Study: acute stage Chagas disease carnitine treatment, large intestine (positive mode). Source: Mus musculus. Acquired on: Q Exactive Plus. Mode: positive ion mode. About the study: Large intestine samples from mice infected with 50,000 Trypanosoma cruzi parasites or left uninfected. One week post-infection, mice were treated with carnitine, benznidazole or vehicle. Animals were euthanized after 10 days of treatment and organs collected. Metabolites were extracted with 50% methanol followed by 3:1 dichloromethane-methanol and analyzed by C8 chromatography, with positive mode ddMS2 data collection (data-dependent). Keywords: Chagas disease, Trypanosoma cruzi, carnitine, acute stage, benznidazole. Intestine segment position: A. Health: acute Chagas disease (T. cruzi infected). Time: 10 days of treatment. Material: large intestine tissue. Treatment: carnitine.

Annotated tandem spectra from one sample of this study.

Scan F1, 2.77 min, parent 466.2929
{60.0815, 143} C3H10N+, {67.0549, 58} C5H7+, {69.0705, 56} C5H9+, {70.0657, 52} C4H8N+, {71.0735, 49}, {81.0703, 69} C6H9+, {84.0812, 92} C5H10N+, {86.0968, 448} C5H12N+, {93.0702, 49} C7H9+, {95.0859, 72} C7H11+, {104.1073, 726} C5H14NO+, {105.0701, 47} C8H9+, {107.0858, 48} C8H11+, {112.1123, 77} C7H14N+, {124.9999, 244} C2H6O4P+, {129.1386, 48}, {184.0733, 999} C5H15NO4P+, {466.2905, 206} precursor
Result: [M+H]+ of LPC 14:1, C22H44NO7P (rule-based lipid annotation).

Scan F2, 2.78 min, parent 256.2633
{55.0549, 105} C4H7+, {57.0706, 155} C4H9+, {58.0658, 40} C3H8N+, {62.0607, 184} C2H8NO+, {67.0548, 63} C5H7+, {69.0705, 134} C5H9+, {71.0861, 86} C5H11+, {81.0703, 68} C6H9+, {83.0859, 121} C6H11+, {88.0760, 71} C4H10NO+, {95.0859, 89} C7H11+, {97.1015, 51} C7H13+, {104.1071, 58} C5H14NO+, {153.0183, 51}, {212.2370, 999} C14H30N+ (C2H4O lost), {213.2404, 152}, {241.2157, 147}, {256.2628, 297} precursor
Result: Ion formula C16H34NO+; adduct and structure open. (p = 0.92)

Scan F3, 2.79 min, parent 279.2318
{55.0549, 390} C4H7+, {56.0502, 169}, {67.0548, 919} C5H7+, {69.0704, 300} C5H9+, {79.0547, 321} C6H7+, {81.0703, 999} C6H9+, {83.0860, 229} C6H11+, {91.0546, 169} C7H7+, {93.0702, 379} C7H9+, {95.0859, 809} C7H11+, {105.0702, 169} C8H9+, {107.0857, 224} C8H11+, {109.1013, 358} C8H13+, {121.1013, 206} C9H13+, {123.1170, 141} C9H15+, {135.1167, 161} C10H15+, {261.2207, 136} C18H29O+ (H2O lost), {279.2313, 538} precursor
Result: Ion formula C18H31O2+; adduct and structure open. Class: Fatty Acyls. (p = 1.00)
